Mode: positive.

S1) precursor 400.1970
(185.0962, 34) [C13H13O+], (213.0917, 35) [C14H13O2+], (231.1019, 39), (245.1174, 70), (259.0965, 38), (273.1122, 71) [C16H17O4+], (277.1434, 31) [C16H21O4+], (291.1227, 61) [C16H19O5+], (301.1070, 31) [C17H17O5+ (C2H13NO3 lost)], (305.1385, 84) [C17H21O5+ (C2H9NO3 lost)], (319.1172, 54) [C17H19O6+ (C2H11NO2 lost)], (323.1489, 46) [C17H23O6+ (C2H7NO2 lost)], (333.1328, 51) [C18H21O6+ (CH9NO2 lost)], (333.1701, 39), (351.1437, 100) [C18H23O7+ (CH7NO lost)], (351.1816, 30), (365.1587, 33), (383.1692, 34)
C19H30NO8+; most likely C19H26O8 as [M+NH4]+. No structure assigned. Eluted at 8.2 min.

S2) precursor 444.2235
(215.1071, 51) [C14H15O2+], (229.1226, 52) [C15H17O2+], (243.1021, 50) [C15H15O3+], (257.1174, 59), (271.1329, 49), (275.1277, 58), (285.1122, 53), (289.1437, 55), (299.1279, 48) [C18H19O4+], (303.1230, 56), (317.1386, 92) [C18H21O5+], (335.1492, 77) [C18H23O6+], (345.1331, 59) [C19H21O6+ (C2H13NO3 lost)], (349.1653, 63) [C19H25O6+ (C2H9NO3 lost)], (363.1438, 80) [C19H23O7+ (C2H11NO2 lost)], (377.1592, 78) [C20H25O7+ (CH9NO2 lost)], (395.1703, 100) [C20H27O8+ (CH7NO lost)], (409.1869, 47) [C21H29O8+ (H2O + NH3 lost)]
C21H34NO9+; most likely C21H30O9 as [M+NH4]+. No structure assigned. Eluted at 8.3 min.

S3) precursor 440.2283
(243.1384, 33) [C16H19O2+], (253.1229, 39), (267.1380, 36), (271.1331, 40), (285.1487, 49), (299.1280, 37), (313.1436, 68) [C19H21O4+], (317.1752, 33) [C19H25O4+], (327.1594, 43) [C20H23O4+], (331.1543, 51) [C19H23O5+], (341.1385, 36) [C20H21O5+ (C2H13NO3 lost)], (345.1698, 89) [C20H25O5+ (C2H9NO3 lost)], (359.1491, 44) [C20H23O6+ (C2H11NO2 lost)], (363.1812, 40) [C20H27O6+ (C2H7NO2 lost)], (373.1649, 80) [C21H25O6+ (CH9NO2 lost)], (391.1756, 100) [C21H27O7+ (CH7NO lost)], (405.1912, 63) [C22H29O7+ (H2O + NH3 lost)], (423.2064, 46)
C22H34NO8+; most likely C22H30O8 as [M+NH4]+. No structure assigned. Eluted at 8.5 min.

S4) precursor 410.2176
(95.0856, 33) [C7H11+], (229.1226, 34) [C15H17O2+], (255.1380, 47), (269.1536, 37) [C18H21O2+], (283.1327, 45) [C18H19O3+], (287.1277, 34), (297.1484, 42) [C19H21O3+], (301.1437, 45) [C18H21O4+], (315.1223, 34) [C18H19O5+ (C3H13NO2 lost)], (315.1591, 82) [C19H23O4+ (C2H9NO3 lost)], (333.1328, 36) [C18H21O6+ (C3H11NO lost)], (333.1699, 54) [C19H25O5+ (C2H7NO2 lost)], (343.1544, 68) [C20H23O5+ (CH9NO2 lost)], (347.1853, 44) [C20H27O5+ (CH5NO2 lost)], (361.1267, 35), (361.1649, 100) [C20H25O6+ (CH7NO lost)], (375.1799, 80) [C21H27O6+ (H2O + NH3 lost)], (393.1909, 77) [C21H29O7+ (NH3 lost)]
C21H32NO7+; most likely C21H28O7 as [M+NH4]+. No structure assigned. Eluted at 8.3 min.

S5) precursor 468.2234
(240.2325, 100) [C15H30NO+], (253.1239, 23), (313.1436, 23), (327.1595, 24) [C20H23O4+], (331.1541, 21) [C19H23O5+], (341.1387, 32) [C20H21O5+], (345.1707, 23) [C20H25O5+], (355.1536, 22) [C21H23O5+], (359.1490, 32) [C20H23O6+], (373.1648, 37) [C21H25O6+ (C2H9NO3 lost)], (373.2027, 22), (387.1410, 24), (391.1765, 27) [C21H27O7+ (C2H7NO2 lost)], (401.1583, 32), (401.1982, 24), (419.1686, 51), (433.1769, 29), (451.1943, 29)
The ion is C23H34NO9+. Eluted at 8.2 min.

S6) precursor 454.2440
(285.1127, 55), (285.1487, 55), (299.1281, 55), (299.1643, 59), (317.1388, 50), (327.1226, 57), (327.1597, 86) [C20H23O4+], (341.1752, 68) [C21H25O4+], (345.1332, 66), (345.1703, 61) [C20H25O5+], (359.1484, 84) [C20H23O6+ (C3H13NO2 lost)], (359.1863, 100) [C21H27O5+ (C2H9NO3 lost)], (377.1592, 67) [C20H25O7+ (C3H11NO lost)], (387.1810, 83) [C22H27O6+ (CH9NO2 lost)], (391.1725, 56), (405.1536, 90), (405.1924, 92) [C22H29O7+ (CH7NO lost)], (419.2119, 78)
C23H36NO8+; most likely C23H32O8 as [M+NH4]+. No structure assigned. Eluted at 8.5 min.

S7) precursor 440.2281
(253.1235, 36), (267.1385, 35), (271.1332, 37), (285.1489, 49), (299.1284, 34), (303.1595, 34) [C18H23O4+], (313.1440, 62) [C19H21O4+], (327.1595, 46) [C20H23O4+], (331.1545, 54) [C19H23O5+], (341.1387, 34) [C20H21O5+ (C2H13NO3 lost)], (345.1702, 68) [C20H25O5+ (C2H9NO3 lost)], (359.1490, 39) [C20H23O6+ (C2H11NO2 lost)], (363.1810, 36) [C20H27O6+ (C2H7NO2 lost)], (373.1653, 73) [C21H25O6+ (CH9NO2 lost)], (391.1367, 33), (391.1757, 100) [C21H27O7+ (CH7NO lost)], (405.1906, 67) [C22H29O7+ (H2O + NH3 lost)], (423.2054, 49)
C22H34NO8+; most likely C22H30O8 as [M+NH4]+. No structure assigned. Eluted at 8.4 min.

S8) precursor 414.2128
(227.1074, 46) [C15H15O2+], (241.1232, 28), (245.1175, 43), (255.1019, 29), (259.1332, 60), (273.1124, 33), (277.1436, 31) [C16H21O4+], (287.1280, 63) [C17H19O4+], (291.1594, 27) [C17H23O4+], (301.1435, 31) [C18H21O4+], (305.1385, 60) [C17H21O5+], (315.1226, 34) [C18H19O5+ (C2H13NO3 lost)], (319.1542, 63) [C18H23O5+ (C2H9NO3 lost)], (333.1335, 49) [C18H21O6+ (C2H11NO2 lost)], (337.1646, 39) [C18H25O6+ (C2H7NO2 lost)], (347.1490, 59) [C19H23O6+ (CH9NO2 lost)], (365.1598, 100) [C19H25O7+ (CH7NO lost)], (379.1741, 36)
C20H32NO8+; most likely C20H28O8 as [M+NH4]+. No structure assigned. Eluted at 8.5 min.

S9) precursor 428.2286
(181.1224, 34) [C11H17O2+], (217.1225, 33) [C14H17O2+], (241.1229, 40), (255.1379, 37), (259.1331, 41), (269.1175, 34), (273.1485, 44), (287.1278, 37), (301.1438, 71) [C18H21O4+], (315.1592, 41) [C19H23O4+], (319.1543, 56) [C18H23O5+], (329.1385, 38) [C19H21O5+ (C2H13NO3 lost)], (333.1701, 62) [C19H25O5+ (C2H9NO3 lost)], (347.1487, 48) [C19H23O6+ (C2H11NO2 lost)], (361.1648, 69) [C20H25O6+ (CH9NO2 lost)], (379.1368, 35), (379.1756, 100) [C20H27O7+ (CH7NO lost)], (393.1922, 51) [C21H29O7+ (H2O + NH3 lost)]
C21H34NO8+; most likely C21H30O8 as [M+NH4]+. No structure assigned. Eluted at 8.6 min.

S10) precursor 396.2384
(83.0858, 14) [C6H11+], (121.1013, 15) [C9H13+], (159.1171, 17) [C12H15+], (201.1276, 9) [C14H17O+], (205.1225, 9) [C13H17O2+], (221.1539, 23) [C14H21O2+], (229.1226, 12), (245.1538, 12) [C16H21O2+], (247.1329, 11) [C15H19O3+], (287.1643, 10) [C18H23O3+], (301.1436, 13) [C18H21O4+ (C3H13NO2 lost)], (319.1541, 11) [C18H23O5+ (C3H11NO lost)], (329.1754, 12) [C20H25O4+ (CH9NO2 lost)], (347.1486, 13), (347.1858, 100) [C20H27O5+ (CH7NO lost)], (361.1636, 11), (361.2018, 12) [C21H29O5+ (H2O + NH3 lost)], (379.1747, 14)
C21H34NO6+; most likely C21H30O6 as [M+NH4]+. No structure assigned. Eluted at 8.5 min.

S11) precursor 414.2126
(217.1225, 27) [C14H17O2+], (227.1073, 36) [C15H15O2+], (245.1174, 40), (259.1330, 54), (273.1121, 36), (277.1437, 26) [C16H21O4+], (287.1279, 70) [C17H19O4+], (291.1592, 26) [C17H23O4+], (301.1437, 34) [C18H21O4+], (305.1386, 57) [C17H21O5+], (315.1226, 34) [C18H19O5+ (C2H13NO3 lost)], (319.1542, 69) [C18H23O5+ (C2H9NO3 lost)], (333.1333, 49) [C18H21O6+ (C2H11NO2 lost)], (337.1649, 39) [C18H25O6+ (C2H7NO2 lost)], (347.1489, 58) [C19H23O6+ (CH9NO2 lost)], (365.1597, 100) [C19H25O7+ (CH7NO lost)], (379.1751, 47) [C20H27O7+ (H2O + NH3 lost)], (397.1879, 31)
C20H32NO8+; most likely C20H28O8 as [M+NH4]+. No structure assigned. Eluted at 8.3 min.

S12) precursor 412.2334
(171.1381, 100) [C10H19O2+], (243.1381, 40), (257.1172, 52), (285.1124, 54), (285.1485, 47) [C18H21O3+], (299.1644, 44) [C19H23O3+], (303.1228, 59), (303.1591, 41) [C18H23O4+], (317.1383, 61) [C18H21O5+ (C3H13NO2 lost)], (317.1749, 71) [C19H25O4+ (C2H9NO3 lost)], (335.1489, 54) [C18H23O6+ (C3H11NO lost)], (345.1329, 47), (345.1703, 65) [C20H25O5+ (CH9NO2 lost)], (363.1434, 79), (363.1814, 59) [C20H27O6+ (CH7NO lost)], (377.1967, 58) [C21H29O6+ (H2O + NH3 lost)], (395.1684, 45), (395.2080, 40)
C21H34NO7+; most likely C21H30O7 as [M+NH4]+. No structure assigned. Eluted at 8.3 min.

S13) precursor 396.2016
(241.1226, 32), (255.1384, 28) [C17H19O2+], (259.1331, 30) [C16H19O3+], (269.1176, 29) [C17H17O3+], (273.1487, 28) [C17H21O3+], (287.1280, 37) [C17H19O4+], (301.1437, 53) [C18H21O4+ (C2H9NO3 lost)], (301.1799, 28) [C19H25O3+ (CH5NO4 lost)], (319.1542, 51) [C18H23O5+ (C2H7NO2 lost)], (329.1381, 47) [C19H21O5+ (CH9NO2 lost)], (329.1754, 33), (333.1696, 34) [C19H25O5+ (CH5NO2 lost)], (343.1912, 26), (347.1489, 65) [C19H23O6+ (CH7NO lost)], (347.1862, 26), (361.1641, 54) [C20H25O6+ (H2O + NH3 lost)], (361.2016, 51), (379.1748, 100) [C20H27O7+ (NH3 lost)]
C20H30NO7+; most likely C20H26O7 as [M+NH4]+. No structure assigned. Eluted at 8.3 min.

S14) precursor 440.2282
(225.1279, 30) [C16H17O+], (253.1230, 31), (257.1177, 31), (267.1381, 29), (271.1332, 38), (285.1486, 55), (299.1282, 33), (313.1437, 61) [C19H21O4+], (317.1387, 32), (327.1595, 37) [C20H23O4+], (331.1545, 55) [C19H23O5+], (345.1701, 72) [C20H25O5+ (C2H9NO3 lost)], (359.1489, 46) [C20H23O6+ (C2H11NO2 lost)], (363.1812, 45) [C20H27O6+ (C2H7NO2 lost)], (373.1649, 73) [C21H25O6+ (CH9NO2 lost)], (391.1754, 100) [C21H27O7+ (CH7NO lost)], (405.1907, 62) [C22H29O7+ (H2O + NH3 lost)], (423.2059, 41)
C22H34NO8+; most likely C22H30O8 as [M+NH4]+. No structure assigned. Eluted at 8.6 min.

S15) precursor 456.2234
(109.0649, 13) [C7H9O+], (171.1382, 100) [C10H19O2+], (227.1076, 12) [C15H15O2+], (269.1175, 16), (287.1280, 15), (297.1124, 12), (301.1438, 17), (315.1230, 13), (329.1383, 21) [C19H21O5+], (343.1542, 12) [C20H23O5+], (347.1490, 21) [C19H23O6+], (361.1648, 20) [C20H25O6+ (C2H9NO3 lost)], (375.1438, 15) [C20H23O7+ (C2H11NO2 lost)], (379.1773, 13), (389.1590, 23) [C21H25O7+ (CH9NO2 lost)], (407.1697, 29) [C21H27O8+ (CH7NO lost)], (421.1797, 15), (439.1978, 13) [C22H31O9+ (NH3 lost)]
C22H34NO9+; most likely C22H30O9 as [M+NH4]+. No structure assigned. Eluted at 8.4 min.

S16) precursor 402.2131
(187.1123, 33) [C13H15O+], (201.0914, 36) [C13H13O2+], (205.1227, 36) [C13H17O2+], (215.1073, 53) [C14H15O2+], (233.1171, 58), (243.1019, 44), (247.1331, 52), (261.1123, 60), (275.1278, 77) [C16H19O4+], (279.1224, 33), (293.1023, 34), (293.1387, 67) [C16H21O5+], (303.1229, 49) [C17H19O5+ (C2H13NO3 lost)], (307.1547, 54) [C17H23O5+ (C2H9NO3 lost)], (321.1335, 71) [C17H21O6+ (C2H11NO2 lost)], (335.1490, 60) [C18H23O6+ (CH9NO2 lost)], (353.1209, 34), (353.1599, 100) [C18H25O7+ (CH7NO lost)]
C19H32NO8+; most likely C19H28O8 as [M+NH4]+. No structure assigned. Eluted at 8.5 min.

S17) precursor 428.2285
(83.0494, 29) [C5H7O+], (95.0493, 33) [C6H7O+], (109.0649, 32) [C7H9O+], (165.0913, 100) [C10H13O2+], (197.1174, 51) [C11H17O3+], (241.1234, 29), (259.1332, 31), (273.1488, 31), (301.1438, 56) [C18H21O4+], (315.1593, 31) [C19H23O4+], (319.1545, 40) [C18H23O5+], (329.1385, 33) [C19H21O5+ (C2H13NO3 lost)], (333.1701, 51) [C19H25O5+ (C2H9NO3 lost)], (347.1490, 37) [C19H23O6+ (C2H11NO2 lost)], (361.1649, 59) [C20H25O6+ (CH9NO2 lost)], (379.1374, 33), (379.1759, 69) [C20H27O7+ (CH7NO lost)], (393.1929, 34)
C21H34NO8+; most likely C21H30O8 as [M+NH4]+. No structure assigned. Eluted at 8.4 min.

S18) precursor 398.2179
(229.1226, 40), (243.1383, 45), (271.1328, 53) [C17H19O3+], (275.1278, 38), (285.1487, 41) [C18H21O3+], (289.1073, 45), (289.1436, 49) [C17H21O4+], (303.1230, 35) [C17H19O5+ (C3H13NO2 lost)], (303.1592, 67) [C18H23O4+ (C2H9NO3 lost)], (317.1385, 39) [C18H21O5+ (C2H11NO2 lost)], (321.1333, 36) [C17H21O6+ (C3H11NO lost)], (321.1700, 52) [C18H25O5+ (C2H7NO2 lost)], (331.1541, 78) [C19H23O5+ (CH9NO2 lost)], (335.1856, 39) [C19H27O5+ (CH5NO2 lost)], (349.1276, 50), (349.1650, 100) [C19H25O6+ (CH7NO lost)], (363.1803, 77) [C20H27O6+ (H2O + NH3 lost)], (381.1910, 61) [C20H29O7+ (NH3 lost)]
C20H32NO7+; most likely C20H28O7 as [M+NH4]+. No structure assigned. Eluted at 8.4 min.

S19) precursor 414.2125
(199.1121, 26) [C14H15O+], (227.1076, 40) [C15H15O2+], (241.1229, 27), (245.1177, 39), (255.1019, 27), (259.1331, 49), (273.1123, 32), (287.1281, 60) [C17H19O4+], (301.1438, 29) [C18H21O4+], (305.1387, 49) [C17H21O5+], (315.1229, 31) [C18H19O5+ (C2H13NO3 lost)], (319.1543, 64) [C18H23O5+ (C2H9NO3 lost)], (333.1333, 43) [C18H21O6+ (C2H11NO2 lost)], (337.1649, 35) [C18H25O6+ (C2H7NO2 lost)], (347.1488, 54) [C19H23O6+ (CH9NO2 lost)], (365.1599, 100) [C19H25O7+ (CH7NO lost)], (379.1745, 39) [C20H27O7+ (H2O + NH3 lost)], (397.1877, 26)
C20H32NO8+; most likely C20H28O8 as [M+NH4]+. No structure assigned. Eluted at 8.4 min.

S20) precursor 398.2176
(215.1072, 32) [C14H15O2+], (229.1226, 41), (243.1382, 52), (271.1329, 55) [C17H19O3+], (285.1487, 38) [C18H21O3+], (289.1074, 32), (289.1436, 58) [C17H21O4+], (303.1592, 69) [C18H23O4+ (C2H9NO3 lost)], (307.1542, 30) [C17H23O5+ (C3H9NO2 lost)], (317.1384, 37) [C18H21O5+ (C2H11NO2 lost)], (321.1330, 34) [C17H21O6+ (C3H11NO lost)], (321.1699, 60) [C18H25O5+ (C2H7NO2 lost)], (331.1540, 67) [C19H23O5+ (CH9NO2 lost)], (335.1854, 33) [C19H27O5+ (CH5NO2 lost)], (349.1277, 45), (349.1651, 100) [C19H25O6+ (CH7NO lost)], (363.1802, 55) [C20H27O6+ (H2O + NH3 lost)], (381.1913, 65) [C20H29O7+ (NH3 lost)]
C20H32NO7+; most likely C20H28O7 as [M+NH4]+. No structure assigned. Eluted at 8.6 min.

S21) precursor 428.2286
(241.1228, 57), (255.1387, 45), (259.1332, 49), (269.1175, 46), (273.1487, 57), (283.1331, 40) [C18H19O3+], (287.1280, 47), (301.1437, 81) [C18H21O4+], (315.1590, 41) [C19H23O4+], (319.1172, 39), (319.1546, 66) [C18H23O5+], (329.1384, 51) [C19H21O5+ (C2H13NO3 lost)], (333.1701, 75) [C19H25O5+ (C2H9NO3 lost)], (347.1490, 47) [C19H23O6+ (C2H11NO2 lost)], (361.1649, 88) [C20H25O6+ (CH9NO2 lost)], (379.1375, 63), (379.1760, 100) [C20H27O7+ (CH7NO lost)], (393.1939, 58)
C21H34NO8+; most likely C21H30O8 as [M+NH4]+. No structure assigned. Eluted at 8.5 min.

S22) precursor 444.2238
(215.1072, 52) [C14H15O2+], (229.1229, 45) [C15H17O2+], (257.1179, 61), (275.1279, 59), (285.1123, 66), (289.1438, 53), (299.1282, 46) [C18H19O4+], (303.1229, 64), (317.1387, 86) [C18H21O5+], (331.1171, 42) [C18H19O6+], (335.1493, 80) [C18H23O6+], (345.1331, 54) [C19H21O6+ (C2H13NO3 lost)], (349.1650, 62) [C19H25O6+ (C2H9NO3 lost)], (363.1440, 83) [C19H23O7+ (C2H11NO2 lost)], (367.1758, 51) [C19H27O7+ (C2H7NO2 lost)], (377.1595, 81) [C20H25O7+ (CH9NO2 lost)], (395.1703, 100) [C20H27O8+ (CH7NO lost)], (409.1859, 44) [C21H29O8+ (H2O + NH3 lost)]
C21H34NO9+; most likely C21H30O9 as [M+NH4]+. No structure assigned. Eluted at 8.4 min.

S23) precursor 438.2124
(255.1382, 45) [C17H19O2+], (269.1176, 39), (283.1332, 63), (301.1437, 44) [C18H21O4+], (311.1278, 55) [C19H19O4+], (315.1591, 47) [C19H23O4+], (325.1797, 41) [C21H25O3+], (329.1383, 60) [C19H21O5+], (343.1541, 94) [C20H23O5+ (C2H9NO3 lost)], (343.1912, 45) [C21H27O4+ (CH5NO4 lost)], (357.1340, 38) [C20H21O6+ (C2H11NO2 lost)], (361.1647, 64) [C20H25O6+ (C2H7NO2 lost)], (371.1484, 56) [C21H23O6+ (CH9NO2 lost)], (371.1865, 52), (389.1588, 100) [C21H25O7+ (CH7NO lost)], (403.1732, 45), (403.2127, 49), (421.1798, 65)
C22H32NO8+; most likely C22H28O8 as [M+NH4]+. No structure assigned. Eluted at 8.6 min.

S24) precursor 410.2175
(241.1232, 32), (255.1382, 47), (269.1536, 31) [C18H21O2+], (273.1486, 37) [C17H21O3+], (283.1331, 42) [C18H19O3+], (287.1278, 31), (297.1488, 38) [C19H21O3+], (301.1438, 56) [C18H21O4+], (315.1223, 40) [C18H19O5+ (C3H13NO2 lost)], (315.1591, 76) [C19H23O4+ (C2H9NO3 lost)], (333.1328, 36) [C18H21O6+ (C3H11NO lost)], (333.1702, 54) [C19H25O5+ (C2H7NO2 lost)], (343.1543, 67) [C20H23O5+ (CH9NO2 lost)], (347.1854, 39) [C20H27O5+ (CH5NO2 lost)], (361.1270, 39), (361.1650, 100) [C20H25O6+ (CH7NO lost)], (375.1800, 68) [C21H27O6+ (H2O + NH3 lost)], (393.1909, 77) [C21H29O7+ (NH3 lost)]
C21H32NO7+; most likely C21H28O7 as [M+NH4]+. No structure assigned. Eluted at 8.4 min.

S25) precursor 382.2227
(245.1173, 39), (245.1538, 33) [C16H21O2+], (259.1692, 31) [C17H23O2+], (269.1536, 34) [C18H21O2+], (273.1122, 41), (287.1279, 41) [C17H19O4+ (C3H13NO2 lost)], (287.1641, 59) [C18H23O3+ (C2H9NO3 lost)], (301.1800, 39) [C19H25O3+ (CH7NO3 lost)], (305.1383, 43) [C17H21O5+ (C3H11NO lost)], (305.1746, 35) [C18H25O4+ (C2H7NO2 lost)], (315.1591, 53) [C19H23O4+ (CH9NO2 lost)], (319.1904, 46) [C19H27O4+ (CH5NO2 lost)], (329.1745, 38) [C20H25O4+ (2 H2O + NH3 lost)], (333.1330, 55), (333.1702, 66) [C19H25O5+ (CH7NO lost)], (347.1854, 100) [C20H27O5+ (H2O + NH3 lost)], (365.1584, 47), (365.1961, 69) [C20H29O6+ (NH3 lost)]
C20H32NO6+; most likely C20H28O6 as [M+NH4]+. No structure assigned. Eluted at 8.3 min.

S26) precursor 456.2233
(171.1382, 100) [C10H19O2+], (241.1232, 36) [C16H17O2+], (269.1176, 39), (283.1330, 39), (287.1278, 40), (301.1435, 51), (311.1275, 32) [C19H19O4+], (315.1225, 33), (329.1385, 63) [C19H21O5+], (343.1539, 33) [C20H23O5+], (347.1492, 55) [C19H23O6+], (357.1334, 33) [C20H21O6+ (C2H13NO3 lost)], (361.1646, 55) [C20H25O6+ (C2H9NO3 lost)], (375.1439, 41) [C20H23O7+ (C2H11NO2 lost)], (379.1766, 42) [C20H27O7+ (C2H7NO2 lost)], (389.1588, 59) [C21H25O7+ (CH9NO2 lost)], (407.1707, 94) [C21H27O8+ (CH7NO lost)], (421.1820, 43)
C22H34NO9+; most likely C22H30O9 as [M+NH4]+. No structure assigned. Eluted at 8.3 min.

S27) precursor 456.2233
(171.1381, 100) [C10H19O2+], (227.1073, 39) [C15H15O2+], (269.1175, 43), (283.1327, 38), (287.1278, 48), (301.1438, 53), (315.1227, 43), (329.1386, 73) [C19H21O5+], (343.1543, 39) [C20H23O5+], (347.1491, 58) [C19H23O6+], (357.1333, 42) [C20H21O6+ (C2H13NO3 lost)], (361.1648, 67) [C20H25O6+ (C2H9NO3 lost)], (375.1439, 53) [C20H23O7+ (C2H11NO2 lost)], (379.1753, 43) [C20H27O7+ (C2H7NO2 lost)], (389.1588, 60) [C21H25O7+ (CH9NO2 lost)], (389.1977, 38), (407.1712, 95) [C21H27O8+ (CH7NO lost)], (421.1816, 51)
The ion is C22H34NO9+. Eluted at 8.2 min.

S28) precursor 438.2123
(241.1228, 47) [C16H17O2+], (255.1387, 45) [C17H19O2+], (283.1332, 58), (301.1439, 47) [C18H21O4+], (311.1279, 71) [C19H19O4+], (315.1593, 49) [C19H23O4+], (325.1433, 42) [C20H21O4+], (329.1383, 58) [C19H21O5+], (343.1540, 99) [C20H23O5+ (C2H9NO3 lost)], (361.1647, 60) [C20H25O6+ (C2H7NO2 lost)], (371.1485, 75) [C21H23O6+ (CH9NO2 lost)], (371.1867, 45), (375.1801, 47) [C21H27O6+ (CH5NO2 lost)], (389.1591, 100) [C21H25O7+ (CH7NO lost)], (389.1979, 47), (403.1739, 72), (403.2135, 58), (421.1805, 74)
C22H32NO8+; most likely C22H28O8 as [M+NH4]+. No structure assigned. Eluted at 8.5 min.

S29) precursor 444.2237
(215.1072, 45) [C14H15O2+], (229.1230, 45) [C15H17O2+], (243.1021, 48) [C15H15O3+], (257.1176, 57), (261.1124, 46), (275.1282, 58), (285.1123, 57), (289.1073, 41), (289.1437, 47), (303.1229, 65), (317.1388, 69) [C18H21O5+], (335.1495, 64) [C18H23O6+], (345.1334, 53) [C19H21O6+ (C2H13NO3 lost)], (349.1653, 58) [C19H25O6+ (C2H9NO3 lost)], (363.1440, 74) [C19H23O7+ (C2H11NO2 lost)], (367.1767, 40), (377.1591, 61) [C20H25O7+ (CH9NO2 lost)], (395.1707, 100) [C20H27O8+ (CH7NO lost)]
C21H34NO9+; most likely C21H30O9 as [M+NH4]+. No structure assigned. Eluted at 8.5 min.

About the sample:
Source given for the study: Ocean Environmental Samples
Instrument: Q Exactive
Method: Q Exactive
Dataset: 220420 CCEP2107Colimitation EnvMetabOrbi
Tags: Ocean
Repository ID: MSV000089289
